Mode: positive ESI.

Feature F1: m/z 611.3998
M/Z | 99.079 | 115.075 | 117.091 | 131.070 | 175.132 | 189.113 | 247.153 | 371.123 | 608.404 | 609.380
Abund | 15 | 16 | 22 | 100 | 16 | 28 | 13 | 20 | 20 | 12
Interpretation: No annotation. Elutes at 322 s.

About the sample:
Study organism: Homo sapiens
Mass spectrometer: maXis
Preparation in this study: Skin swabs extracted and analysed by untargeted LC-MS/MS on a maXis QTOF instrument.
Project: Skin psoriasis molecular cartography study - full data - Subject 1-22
Tags: Skin, Psoriasis
Accession: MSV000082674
